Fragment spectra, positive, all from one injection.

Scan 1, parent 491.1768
135.0437:3 145.0274:4 147.0436:14[C9H7O2+] 163.0387:100[C9H7O3+] 164.0426:13 181.0497:3 307.0801:6 325.0908:4
Result: Ion C21H31O13+, likely [M+H]+ of C21H30O13; structure open. (p = 0.93). Observed at 171 s.
Candidates for C21H30O13 [M+H]+, with the chance of each: CC(O)C(O)C(O)C(O)COC1OC(COC(=O)C=Cc2ccc(O)c(O)c2)C(O)C(O)C1O (0.45); something else (0.55)

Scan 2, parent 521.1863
145.0279:12[C9H5O2+] 177.0542:100[C10H9O3+] 178.0574:11 321.0958:3 337.1040:7 339.1077:5[C16H19O8+]
Result: Ion C22H33O14+, likely [M+H]+ of C22H32O14; structure open. Likely class: Fatty Acyls. (p = 0.97). Observed at 191 s.
Candidates for C22H32O14 [M+H]+, with the chance of each: COc1cc(C=CC(=O)OCC2OC(OCC(O)C(O)C(O)C(O)CO)C(O)C(O)C2O)ccc1O (in silico) (0.18); something else (0.82)

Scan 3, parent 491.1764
145.0282:19[C9H5O2+] 177.0547:100[C10H9O3+] 178.0577:13 321.0960:6 339.1086:5
Result: Ion C21H31O13+, likely [M+H]+ of C21H30O13; structure open. Likely class: Fatty Acyls. (p = 0.99). Observed at 193 s.
Candidates for C21H30O13 [M+H]+, with the chance of each: COc1cc(C=CC(=O)OCC2OC(OCC(O)C(O)C(O)CO)C(O)C(O)C2O)ccc1O (in silico) (0.20); something else (0.80)

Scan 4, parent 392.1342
81.0344:2 106.0281:10[C6H4NO+] 107.0493:31[C7H7O+] 108.0521:3 109.0256:2 124.0391:77[C6H6NO2+] 125.0409:5 127.0382:3 145.0308:2 149.0979:3 153.0923:4 163.0420:2 177.0563:6 209.1137:2 250.0694:9 268.0817:100[C12H14NO6+] 269.0843:11 270.0866:3
Result: Ion C19H22NO8+, likely [M+H]+ of C19H21NO8; structure open. Likely class: Organooxygen compounds. (p = 0.97). Observed at 196 s.
Candidates for C19H21NO8 [M+H]+, with the chance of each: O=C(OCC1OC(Oc2ccccc2CO)C(O)C(O)C1O)c1cccnc1 (in silico) (0.18); something else (0.82)

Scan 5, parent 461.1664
145.0284:20[C9H5O2+] 146.0309:2 149.0595:2 177.0546:100[C10H9O3+] 178.0581:12 321.0973:6 339.1077:3
Result: Ion C20H29O12+, likely [M+H]+ of C20H28O12; structure open. (p = 0.99). Observed at 197 s.
Candidates for C20H28O12 [M+H]+, with the chance of each: COc1cc(C=CC(=O)OCC2OC(OCC(O)C(O)CO)C(O)C(O)C2O)ccc1O (in silico) (0.23); something else (0.77)

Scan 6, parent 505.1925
145.0283:16[C9H5O2+] 177.0547:100[C10H9O3+] 178.0579:12 321.0965:6 339.1065:4[C16H19O8+]
Result: Ion C22H33O13+, likely [M+H]+ of C22H32O13; structure open. (p = 0.99). Observed at 203 s.
Candidates for C22H32O13 [M+H]+, with the chance of each: COc1cc(C=CC(=O)OCC2OC(OCC(O)C(O)C(O)C(C)O)C(O)C(O)C2O)ccc1O (in silico) (0.20); something else (0.80)

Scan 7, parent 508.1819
134.0595:11[C8H8NO+] 145.0280:20[C9H5O2+] 146.0317:2 152.0707:60[C8H10NO2+] 153.0742:6 170.0813:42[C8H12NO3+] 171.0845:4 177.0548:100[C10H9O3+] 178.0581:16 195.0657:2 321.0986:5 339.1072:3 508.1815:3[C24H30NO11+ (precursor)]
Result: Ion C24H30NO11+, likely [M+H]+ of C24H29NO11; structure open. (p = 0.96). Observed at 205 s.
Candidates for C24H29NO11 [M+H]+, with the chance of each: COc1cc(C=CC(=O)OCC2OC(OCc3cnc(C)c(O)c3CO)C(O)C(O)C2O)ccc1O (in silico) (0.17); something else (0.83)

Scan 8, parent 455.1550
117.0328:3 145.0282:34[C9H5O2+] 146.0319:4 149.0606:4[C9H9O2+] 163.0384:8[C9H7O3+] 177.0548:100[C10H9O3+] 178.0583:12
Result: Composition C21H27O11+; not identified further. (p = 0.93). Observed at 216 s.

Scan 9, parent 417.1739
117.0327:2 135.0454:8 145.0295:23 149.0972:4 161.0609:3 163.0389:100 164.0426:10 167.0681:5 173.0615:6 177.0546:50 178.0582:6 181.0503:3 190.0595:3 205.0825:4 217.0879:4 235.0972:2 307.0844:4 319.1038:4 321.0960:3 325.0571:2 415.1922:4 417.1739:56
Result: Unassigned. Observed at 217 s.

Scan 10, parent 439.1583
81.0717:2 109.0285:3 120.0786:3 121.0293:4[C7H5O2+] 127.0383:3 135.0468:4 145.0296:8 147.0469:4 163.0394:91[C9H7O3+] 164.0460:7 177.0547:20[C10H9O3+] 245.0632:6[C8H14NaO7+] 271.0468:3 287.0384:6[C9H12NaO9+] 289.0526:17[C9H14NaO9+] 307.0811:5 353.1573:27[C16H26NaO7+] 354.1610:6 395.1686:52[C18H28NaO8+] 396.1709:13 437.1421:13 439.1567:100[C19H28NaO10+ (precursor)]
Result: Ion C19H28NaO10+, likely [M+Na]+ of C19H28O10; structure open. (p = 0.94). Observed at 234 s.

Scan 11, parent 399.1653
81.0339:6[C5H5O+] 81.0707:20[C6H9+] 85.0301:7 107.0861:5[C8H11+] 109.0262:8 109.1021:5[C8H13+] 121.0267:7 121.1014:9[C9H13+] 123.1164:100[C9H15+] 124.1199:12 127.0379:34 129.0187:8[C5H5O4+] 133.1042:7 135.1188:8 163.1154:5 169.1236:7 189.0942:8 213.0374:7 221.0805:5[C12H13O4+] 231.0511:6 231.1371:5[C15H19O2+] 397.1828:8
Result: Composition C19H27O9+; not identified further. This ion alone may not settle the call. (p = 0.97). Observed at 236 s.

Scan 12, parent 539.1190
135.0445:33[C8H7O2+] 139.0382:100[C7H7O3+] 140.0423:10 145.0277:11[C9H5O2+] 163.0391:37[C9H7O3+] 177.0550:54[C10H9O3+] 178.0584:12 181.0496:42[C9H9O4+] 223.0740:17 231.0278:16 233.0588:13[C16H9O2+] 249.0559:22 251.0687:34 277.0495:24[C17H9O4+] 279.0648:10[C17H11O4+] 295.0592:55[C17H11O5+] 296.0653:17 297.0792:11 313.0713:24[C17H13O6+] 323.0561:43 324.0594:10 341.0664:21[C18H13O7+]
Result: Ion C27H23O12+, likely [M+H]+ of C27H22O12; structure open. (p = 0.96). Observed at 240 s.

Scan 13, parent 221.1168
91.0548:12[C7H7+] 105.0681:4 107.0480:9 115.0549:4[C9H7+] 117.0699:7[C9H9+] 119.0478:7 128.0610:7 131.0489:6[C9H7O+] 133.0640:7[C9H9O+] 134.0723:7 135.0461:6 147.0437:17[C9H7O2+] 148.0493:6 161.0578:5 162.0667:24[C10H10O2+•] 163.0394:14[C9H7O3+] 175.0738:6 176.0500:4 177.0911:100[C11H13O2+] 178.0606:9 178.0949:9 190.0625:6
Result: Composition C13H17O3+; not identified further. (p = 0.93). Observed at 243 s.

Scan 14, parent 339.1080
117.0327:16[C8H5O+] 135.0427:7 137.0239:5[C7H5O3+] 145.0284:74[C9H5O2+] 146.0302:6 147.0429:4 149.0606:16[C9H9O2+] 159.0447:4[C10H7O2+] 163.0378:16 177.0539:100[C10H9O3+] 178.0581:9 187.0382:5[C11H7O3+] 205.0654:7[C15H9O+] 221.0611:5 223.0746:11[C15H11O2+] 233.0612:9 249.0534:7 251.0696:10 277.0490:9 279.0643:14 295.0620:6 337.1063:8
Result: Composition C16H19O8+; not identified further. Likely class: Cinnamic acids and derivatives. (p = 0.99). Observed at 252 s.

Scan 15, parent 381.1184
117.0331:9[C8H5O+] 127.0400:4 145.0283:51[C9H5O2+] 146.0317:5 149.0585:9 163.0401:2 177.0549:100[C10H9O3+] 178.0576:10
Result: Composition C18H21O9+; not identified further. Likely class: Cinnamic acids and derivatives. (p = 0.96). Observed at 257 s.

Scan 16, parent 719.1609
135.0438:20[C8H7O2+] 139.0389:44[C7H7O3+] 140.0424:4 163.0386:14[C9H7O3+ caffeoyl acylium] 181.0499:72[C9H9O4+ (piece *C(Cc1ccc(O)c(O)c1)C(=O)O)] 182.0531:7 203.0336:6[C11H7O4+] 253.0500:3[C15H9O4+] 277.0496:7[C17H9O4+] 279.0653:5[C17H11O4+] 281.0452:4[C16H9O5+] 295.0605:74[C17H11O5+] 296.0634:14 297.0744:8 313.0701:13[C17H13O6+] 323.0550:100[C18H11O6+] 324.0582:22 325.0658:4 341.0666:11[C18H13O7+] 493.1128:3[C26H21O10+] 521.1083:30[C27H21O11+] 522.1120:10
Result: Level 2: Salvianolic acid B | C36H30O16 | [M+H]+ | c12c(O)ccc(C=CC(=O)OC(Cc3ccc(O)c(O)c3)C(=O)O)c1C(C(=O)OC(Cc1ccc(O)c(O)c1)C(=O)O)C(c1ccc(O)c(O)c1)O2. Compound class: Phenylpropanoids and polyketides > 2-arylbenzofuran flavonoids. Observed at 260 s.

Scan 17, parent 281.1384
95.0859:10[C7H11+] 105.0692:17[C8H9+] 107.0864:10[C8H11+] 109.0644:7[C7H9O+] 119.0852:23[C9H11+] 123.0798:100[C8H11O+] 133.0655:12[C9H9O+] 133.1032:7 135.0810:15[C9H11O+] 145.1001:7 147.0807:24[C10H11O+] 147.1177:7[C11H15+] 149.0946:7 151.0757:11[C9H11O2+] 161.0589:9[C10H9O2+] 161.1315:15[C12H17+] 163.0763:6[C10H11O2+] 171.1146:7 175.0760:47[C11H11O2+] 176.0802:8 189.1271:25[C13H17O+] 217.1213:7
Result: Ion C15H21O5+, likely [M+H]+ of C15H20O5; structure open. (p = 1.00). Observed at 265 s.
Candidates for C15H20O5 [M+H]+, with the chance of each: Phaseic acid, CC(C=CC1(O)C2(C)COC1(C)CC(=O)C2)=CC(=O)O (0.20); CC(C)C1CCC2=C(C(=O)OC2)C1C=C(CO)C(=O)O (0.05); something else (0.75)

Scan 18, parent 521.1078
111.0439:4[C6H7O2+] 135.0429:14 139.0384:37[C7H7O3+] 145.0280:11[C9H5O2+] 163.0392:25[C9H7O3+] 177.0550:71[C10H9O3+] 178.0574:9 181.0478:7 201.1637:7 267.0659:8[C16H11O4+] 271.0609:100[C15H11O5+] 272.0647:17 277.0486:7[C17H9O4+] 279.0659:7[C17H11O4+] 281.0470:8 295.0600:32[C17H11O5+] 296.0638:5 313.0725:6 323.0555:26[C18H11O6+] 324.0567:5 345.2424:6 347.2558:6
Result: Ion C27H21O11+, likely [M+H]+ of C27H20O11; structure open. (p = 0.96). Observed at 269 s.

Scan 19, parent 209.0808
89.0387:19[C7H5+] 90.0428:3 95.0495:2 105.0436:3 105.0700:3 107.0488:8[C7H7O+] 117.0332:49[C8H5O+] 118.0371:3 119.0861:3 135.0436:100[C8H7O2+] 136.0471:6 145.0288:37[C9H5O2+] 146.0300:3 163.0394:88[C9H7O3+] 164.0454:6
Result: Formula C11H12O4, ion [M+H]+. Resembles Ethyl caffeate (Oc1ccc(C=CC(=O)OCC)cc1O) but not peak for peak; possibly an isomer. Class: Cinnamic acids and derivatives. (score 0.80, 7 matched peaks). Observed at 278 s.

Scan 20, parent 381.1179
89.0379:2 117.0337:10[C8H5O+] 127.0394:5[C6H7O3+] 145.0280:70[C9H5O2+] 146.0317:6 149.0598:12[C9H9O2+] 177.0548:100[C10H9O3+] 178.0580:11 221.0815:2
Result: Composition C18H21O9+; not identified further. Likely class: Cinnamic acids and derivatives. (p = 0.99). Observed at 285 s.

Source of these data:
Source given for the study: food metagenome
Mass spectrometer: maXis
Run details: setting: food; food type: Lavendar; extract: ethanol; method: C18 RP-UHPLC, positive mode, Bruker maXis Impact; material: lavender
Study: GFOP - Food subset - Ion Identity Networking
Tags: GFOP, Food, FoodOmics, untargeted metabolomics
